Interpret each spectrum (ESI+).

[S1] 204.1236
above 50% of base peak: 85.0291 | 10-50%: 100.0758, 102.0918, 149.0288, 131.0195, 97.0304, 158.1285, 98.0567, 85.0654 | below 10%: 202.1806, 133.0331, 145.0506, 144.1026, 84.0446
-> Ion formula C9H18NO4+; adduct and structure open. Confidence 0.99. RT = 19 s.
Assigned peaks: 84.0446 C4H6NO+ | 85.0291 C4H5O2+ | 85.0654 C5H9O+ | 97.0304 C5H5O2+ | 100.0758 C5H10NO+ | 102.0918 C5H12NO+ | 144.1026 C7H14NO2+ | 145.0506 C6H9O4+

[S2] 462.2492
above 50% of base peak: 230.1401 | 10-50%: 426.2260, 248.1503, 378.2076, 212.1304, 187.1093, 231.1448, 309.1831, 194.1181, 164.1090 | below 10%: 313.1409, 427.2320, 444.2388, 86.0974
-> Likely formula C20H35N3O9 ([M+H]+, ion C20H36N3O9+). Likely class: Carboxylic acids and derivatives. Confidence 0.96. RT = 47 s.
Ranked candidates for C20H35N3O9 [M+H]+: CCC(C)C(NCC(=O)C(O)C(O)C(O)CO)C(=O)N1CCCC1C(=O)NC(C)C(=O)O (in silico) (0.09) | CC(C)CC(NCC(=O)C(O)C(O)C(O)CO)C(=O)N1CCCC1C(=O)NC(C)C(=O)O (in silico) (0.09) | other (0.82)
Assigned peaks: 86.0974 C5H12N+ | 164.1090 C10H14NO+ | 187.1093 C8H15N2O3+ | 194.1181 C11H16NO2+ | 212.1304 C11H18NO3+ | 230.1401 C11H20NO4+ | 248.1503 C11H22NO5+ | 309.1831 C16H25N2O4+ | 426.2260 C20H32N3O7+ | 444.2388 C20H34N3O8+

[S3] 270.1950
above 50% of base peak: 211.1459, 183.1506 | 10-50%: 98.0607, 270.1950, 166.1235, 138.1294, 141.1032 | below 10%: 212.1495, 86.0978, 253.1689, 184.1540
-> Likely formula C12H23N5O2 ([M+H]+, ion C12H24N5O2+). Likely class: Carboxylic acids and derivatives. Confidence 0.99. RT = 48 s.
Ranked candidates for C12H23N5O2 [M+H]+: cyclo(L-Leu-Arg), CC(C)CC1NC(=O)C(CCCNC(=N)N)NC1=O (0.44) | CCC(C)C1NC(=O)C(CCCNC(=N)N)NC1=O (in silico) (0.07) | other (0.49)
Assigned peaks: 86.0978 C5H12N+ | 98.0607 C5H8NO+ | 138.1294 C9H16N+ | 141.1032 C7H13N2O+ | 166.1235 C10H16NO+ | 183.1506 C10H19N2O+ | 211.1459 C11H19N2O2+ | 253.1689 C12H21N4O2+ | 270.1950 C12H24N5O2+ (precursor)

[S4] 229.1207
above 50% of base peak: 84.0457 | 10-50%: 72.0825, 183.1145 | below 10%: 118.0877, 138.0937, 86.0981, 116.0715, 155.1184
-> Ion formula C10H17N2O4+; adduct and structure open. Likely class: Carboxylic acids and derivatives. Confidence 1.00. RT = 53 s.
Ranked candidates for C10H16N2O4 [M+H]+: Pyroglutamylvaline, CC(C)C(NC(=O)C1CCC(=O)N1)C(=O)O (0.29) | 3-(3,6-dioxo-5-propan-2-ylpiperazin-2-yl)propanoic acid, CC(C)C1NC(=O)C(CCC(=O)O)NC1=O (0.07) | other (0.64)
Assigned peaks: 72.0825 C4H10N+ | 84.0457 C4H6NO+ | 86.0981 C5H12N+ | 116.0715 C5H10NO2+ | 118.0877 C5H12NO2+ | 155.1184 C8H15N2O+ | 183.1145 C9H15N2O2+

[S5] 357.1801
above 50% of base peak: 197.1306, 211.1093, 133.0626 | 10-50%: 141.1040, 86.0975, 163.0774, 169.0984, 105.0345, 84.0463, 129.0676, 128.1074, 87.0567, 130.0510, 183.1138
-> Likely formula C15H24N4O6 ([M+H]+, ion C15H25N4O6+). Confidence 0.91. RT = 54 s.
Ranked candidates for C15H24N4O6 [M+H]+: CCC(C)C(NC(=O)C1CCC(=O)N1)C(=O)NC(CC(N)=O)C(=O)O (in silico) (0.16) | CC(C)CC(NC(=O)C1CCC(=O)N1)C(=O)NC(CC(N)=O)C(=O)O (in silico) (0.04) | other (0.80)
Assigned peaks: 84.0463 C4H6NO+ | 86.0975 C5H12N+ | 87.0567 C3H7N2O+ | 105.0345 C7H5O+ | 128.1074 C7H14NO+ | 129.0676 C5H9N2O2+ | 130.0510 C5H8NO3+ | 133.0626 C4H9N2O3+ | 141.1040 C7H13N2O+ | 163.0774 C10H11O2+ | 169.0984 C8H13N2O2+ | 183.1138 C9H15N2O2+ | 197.1306 C10H17N2O2+ | 211.1093 C10H15N2O3+

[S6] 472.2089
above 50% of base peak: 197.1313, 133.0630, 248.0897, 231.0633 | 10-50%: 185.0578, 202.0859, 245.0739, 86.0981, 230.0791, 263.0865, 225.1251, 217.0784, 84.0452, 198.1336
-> Likely formula C19H29N5O9 ([M+H]+, ion C19H30N5O9+). Confidence 0.92. RT = 62 s.
Assigned peaks: 84.0452 C4H6NO+ | 86.0981 C5H12N+ | 185.0578 C7H9N2O4+ | 197.1313 C15H17+ | 202.0859 C12H12NO2+ | 225.1251 C11H17N2O3+

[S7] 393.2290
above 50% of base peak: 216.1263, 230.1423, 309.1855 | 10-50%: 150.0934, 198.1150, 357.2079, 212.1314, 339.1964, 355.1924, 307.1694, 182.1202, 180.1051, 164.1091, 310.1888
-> Likely formula C17H32N2O8 ([M+H]+, ion C17H33N2O8+). Likely class: Carboxylic acids and derivatives. Confidence 0.97. RT = 72 s.
Assigned peaks: 150.0934 C9H12NO+ | 164.1091 C10H14NO+ | 307.1694 C16H23N2O4+

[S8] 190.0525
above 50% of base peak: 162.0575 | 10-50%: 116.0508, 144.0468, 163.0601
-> Likely formula C7H11NO3S ([M+H]+, ion C7H12NO3S+). Likely class: Carboxylic acids and derivatives. Confidence 0.96. RT = 78 s.
Ranked candidates for C7H11NO3S [M+H]+: CC(NC1CCSC1=O)C(=O)O (0.11) | CC1(C)SCC(C(=O)O)N1C=O (0.10) | 3-[formyl(methyl)amino]thiolane-3-carboxylic acid, CN(C=O)C1(C(=O)O)CCSC1 (0.05) | 3-formyl-5,5-dimethyl-1,3-thiazolidine-4-carboxylic acid, CC1(C)SCN(C=O)C1C(=O)O (0.04) | 6,6-dimethyl-5-oxothiomorpholine-3-carboxylic acid, CC1(C)SCC(C(=O)O)NC1=O (0.04) | other (0.66)
Assigned peaks: 144.0468 C6H10NOS+ | 162.0575 C6H12NO2S+

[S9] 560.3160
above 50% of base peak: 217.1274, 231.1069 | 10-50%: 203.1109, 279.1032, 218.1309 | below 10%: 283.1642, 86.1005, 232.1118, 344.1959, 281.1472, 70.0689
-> No annotation. RT = 157 s

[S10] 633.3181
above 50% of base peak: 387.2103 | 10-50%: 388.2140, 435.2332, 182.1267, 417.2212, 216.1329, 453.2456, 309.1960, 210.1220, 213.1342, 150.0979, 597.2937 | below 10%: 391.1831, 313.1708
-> Unassigned. RT = 182 s

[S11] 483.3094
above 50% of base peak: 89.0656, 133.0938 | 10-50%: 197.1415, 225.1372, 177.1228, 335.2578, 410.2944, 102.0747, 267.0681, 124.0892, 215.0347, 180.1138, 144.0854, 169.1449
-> Unknown. RT = 233 s

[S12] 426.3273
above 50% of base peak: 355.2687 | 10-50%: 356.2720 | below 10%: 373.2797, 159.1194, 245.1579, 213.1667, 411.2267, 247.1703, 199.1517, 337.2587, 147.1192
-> Ion formula C24H44NO5+; adduct and structure open. Likely class: Steroids and steroid derivatives. Confidence 1.00. RT = 315 s.
Assigned peaks: 213.1667 C16H21+

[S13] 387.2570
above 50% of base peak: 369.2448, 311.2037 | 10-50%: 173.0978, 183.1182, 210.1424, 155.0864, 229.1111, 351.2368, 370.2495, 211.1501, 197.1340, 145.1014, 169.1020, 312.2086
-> Ion formula C24H35O4+; adduct and structure open. Likely class: Steroids and steroid derivatives. Confidence 1.00. RT = 321 s.
Ranked candidates: 12alpha-hydroxy-3-oxochola-4,6-dien-24-oate, CC(CCC(=O)O)C1CCC2C3C=CC4=CC(=O)CCC4(C)C3CC(O)C12C as [M+H]+ (0.30) | 7alpha,12alpha-dihydroxy-3-oxochol-4-en-24-oate, CC(CCC(=O)O)C1CCC2C3C(O)CC4=CC(=O)CCC4(C)C3CC(O)C12C as [M+H-H2O]+ (0.05) | other (0.65)
Assigned peaks: 145.1014 C11H13+ | 155.0864 C12H11+ | 169.1020 C13H13+ | 173.0978 C12H13O+ | 183.1182 C14H15+ | 197.1340 C15H17+ | 211.1501 C16H19+ | 311.2037 C21H27O2+ | 369.2448 C24H33O3+

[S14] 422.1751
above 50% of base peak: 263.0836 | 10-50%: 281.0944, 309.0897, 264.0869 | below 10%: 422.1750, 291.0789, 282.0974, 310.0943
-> Likely formula C23H23N3O5 ([M+H]+, ion C23H24N3O5+). Likely class: Harmala alkaloids. Confidence 0.90. RT = 324 s.
Ranked candidates for C23H23N3O5 [M+H]+: CC(C)CC(NC(=O)c1cc2c([nH]c3ccccc32)c(-c2ccc(CO)o2)n1)C(=O)O (in silico) (0.11) | CCC(C)C(NC(=O)c1cc2c([nH]c3ccccc32)c(-c2ccc(CO)o2)n1)C(=O)O (in silico) (0.08) | other (0.81)

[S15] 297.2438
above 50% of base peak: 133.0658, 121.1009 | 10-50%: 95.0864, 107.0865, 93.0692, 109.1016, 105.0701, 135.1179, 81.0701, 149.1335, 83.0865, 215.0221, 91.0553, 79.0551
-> Best ion formula, uncertain: C18H33O3+. Confidence 0.75. RT = 331 s.
Assigned peaks: 79.0551 C6H7+ | 81.0701 C6H9+ | 83.0865 C6H11+ | 91.0553 C7H7+ | 93.0692 C7H9+ | 95.0864 C7H11+ | 105.0701 C8H9+ | 107.0865 C8H11+ | 109.1016 C8H13+ | 121.1009 C9H13+ | 133.0658 C9H9O+ | 135.1179 C10H15+ | 149.1335 C11H17+

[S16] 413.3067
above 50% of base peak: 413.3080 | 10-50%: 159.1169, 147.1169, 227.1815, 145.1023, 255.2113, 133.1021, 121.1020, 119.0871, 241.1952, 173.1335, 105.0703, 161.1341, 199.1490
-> Ion formula C27H41O3+; adduct and structure open. Likely class: Steroids and steroid derivatives. Confidence 1.00. RT = 331 s.
Assigned peaks: 105.0703 C8H9+ | 119.0871 C9H11+ | 121.1020 C9H13+ | 133.1021 C10H13+ | 145.1023 C11H13+ | 147.1169 C11H15+ | 159.1169 C12H15+ | 161.1341 C12H17+ | 173.1335 C13H17+ | 199.1490 C15H19+ | 227.1815 C17H23+ | 241.1952 C18H25+ | 255.2113 C19H27+ | 413.3080 C27H41O3+ (precursor)

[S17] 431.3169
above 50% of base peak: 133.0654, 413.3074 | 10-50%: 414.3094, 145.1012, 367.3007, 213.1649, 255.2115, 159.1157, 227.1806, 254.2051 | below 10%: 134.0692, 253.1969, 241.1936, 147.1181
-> Ion formula C27H43O4+; adduct and structure open. Likely class: Steroids and steroid derivatives. Confidence 1.00. RT = 332 s.
Assigned peaks: 133.0654 C9H9O+ | 145.1012 C11H13+ | 147.1181 C11H15+ | 159.1157 C12H15+ | 213.1649 C16H21+ | 227.1806 C17H23+ | 241.1936 C18H25+ | 253.1969 C19H25+ | 255.2115 C19H27+ | 367.3007 C26H39O+ | 413.3074 C27H41O3+

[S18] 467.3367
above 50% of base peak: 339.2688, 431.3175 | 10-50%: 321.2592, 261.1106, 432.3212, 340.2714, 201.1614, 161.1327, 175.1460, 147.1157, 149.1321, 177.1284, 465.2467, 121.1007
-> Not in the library, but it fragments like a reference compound (CC(CCC(=O)OCCCO)C1CCC2C3C(O)CC4CC(O)CCC4(C)C3CCC12C) offset by +15.9949 = +O. That gives C27H46O6 ([M+H]+). Reads as an extra oxygen (hydroxylated or oxidized form). The formula is firmer than the structure. RT = 337 s.
Assigned peaks: 121.1007 C9H13+ | 147.1157 C11H15+ | 149.1321 C11H17+ | 161.1327 C12H17+ | 177.1284 C12H17O+ | 321.2592 C24H33+ | 339.2688 C24H35O+ | 431.3175 C27H43O4+

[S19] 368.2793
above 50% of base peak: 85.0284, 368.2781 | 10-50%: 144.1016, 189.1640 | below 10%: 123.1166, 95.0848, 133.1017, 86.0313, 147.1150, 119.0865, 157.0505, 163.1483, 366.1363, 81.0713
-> Fragments are those of a acylcarnitine. Mass fits CAR 14:2, C21H37NO4, as [M+H]+. RT = 339 s.
Assigned peaks: 81.0713 C6H9+ | 85.0284 C4H5O2+ | 95.0848 C7H11+ | 119.0865 C9H11+ | 123.1166 C9H15+ | 133.1017 C10H13+ | 144.1016 C7H14NO2+ | 157.0505 C7H9O4+ | 163.1483 C12H19+ | 189.1640 C14H21+ | 368.2781 C21H38NO4+ (precursor)

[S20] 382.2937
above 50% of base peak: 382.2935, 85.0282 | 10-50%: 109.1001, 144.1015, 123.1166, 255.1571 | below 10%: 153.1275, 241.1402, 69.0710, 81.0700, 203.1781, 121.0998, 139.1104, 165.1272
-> Level 3: CAR 15:2 | C22H39NO4 | [M+H]+. RT = 344 s.
Assigned peaks: 69.0710 C5H9+ | 81.0700 C6H9+ | 85.0282 C4H5O2+ | 109.1001 C8H13+ | 121.0998 C9H13+ | 123.1166 C9H15+ | 139.1104 C9H15O+ | 144.1015 C7H14NO2+ | 153.1275 C10H17O+ | 165.1272 C11H17O+ | 203.1781 C15H23+ | 255.1571 C14H23O4+ | 382.2935 C22H40NO4+ (precursor)

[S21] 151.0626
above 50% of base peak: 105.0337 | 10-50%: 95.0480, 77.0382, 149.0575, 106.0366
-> Likely formula C6H6N4O ([M+H]+, ion C6H7N4O+). Confidence 0.91. RT = 360 s

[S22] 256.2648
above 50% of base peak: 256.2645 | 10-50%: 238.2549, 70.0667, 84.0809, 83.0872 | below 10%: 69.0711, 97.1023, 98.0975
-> Ion formula C16H34NO+; adduct and structure open. Confidence 1.00. RT = 525 s.
Assigned peaks: 69.0711 C5H9+ | 70.0667 C4H8N+ | 83.0872 C6H11+ | 84.0809 C5H10N+ | 97.1023 C7H13+ | 98.0975 C6H12N+ | 238.2549 C16H32N+ | 256.2645 C16H34NO+ (precursor)

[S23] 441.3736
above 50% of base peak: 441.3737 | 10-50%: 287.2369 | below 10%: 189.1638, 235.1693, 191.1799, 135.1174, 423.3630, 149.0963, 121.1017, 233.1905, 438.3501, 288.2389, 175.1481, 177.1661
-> C30H48O2, [M+H]+: 11-oxo-alpha-amyrin or an isomer (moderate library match). CC1CCC2(C)CCC3(C)C(=CC(=O)C4C5(C)CCC(O)C(C)(C)C5CCC43C)C2C1C. Class: Prenol lipids. RT = 538 s.
Assigned peaks: 121.1017 C9H13+ | 135.1174 C10H15+ | 149.0963 C10H13O+ | 175.1481 C13H19+ | 177.1661 C13H21+ | 189.1638 C14H21+ | 191.1799 C14H23+ | 233.1905 C16H25O+ | 235.1693 C15H23O2+ | 287.2369 C20H31O+ | 423.3630 C30H47O+ | 441.3737 C30H49O2+ (precursor)

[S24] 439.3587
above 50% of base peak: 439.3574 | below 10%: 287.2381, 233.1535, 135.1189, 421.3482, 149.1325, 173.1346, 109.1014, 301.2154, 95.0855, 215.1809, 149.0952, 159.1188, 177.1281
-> Ion formula C30H47O2+; adduct and structure open. Confidence 0.98. RT = 547 s.
Assigned peaks: 95.0855 C7H11+ | 109.1014 C8H13+ | 135.1189 C10H15+ | 149.0952 C10H13O+ | 149.1325 C11H17+ | 159.1188 C12H15+ | 173.1346 C13H17+ | 177.1281 C12H17O+ | 215.1809 C16H23+ | 233.1535 C15H21O2+ | 287.2381 C20H31O+ | 301.2154 C20H29O2+ | 421.3482 C30H45O+ | 439.3574 C30H47O2+ (precursor)

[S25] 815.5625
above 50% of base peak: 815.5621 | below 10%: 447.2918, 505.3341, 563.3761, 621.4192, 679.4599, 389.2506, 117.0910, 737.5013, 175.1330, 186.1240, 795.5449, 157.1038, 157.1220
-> Ion formula C46H81NaO8P+; adduct and structure open. This ion alone may not settle the call. Confidence 0.90. RT = 594 s.
Assigned peaks: 117.0910 C6H13O2+ | 157.1220 C9H17O2+ | 175.1330 C9H19O3+ | 815.5621 C46H81NaO8P+ (precursor)

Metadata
Species: Homo sapiens
MS platform: maXis
Preparation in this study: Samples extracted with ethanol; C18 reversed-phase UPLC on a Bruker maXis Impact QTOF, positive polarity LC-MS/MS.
Method: C18 RP-UPLC maXis Impact positive mode
Material: feces
Clinical group: healthy late preterm infant
MassIVE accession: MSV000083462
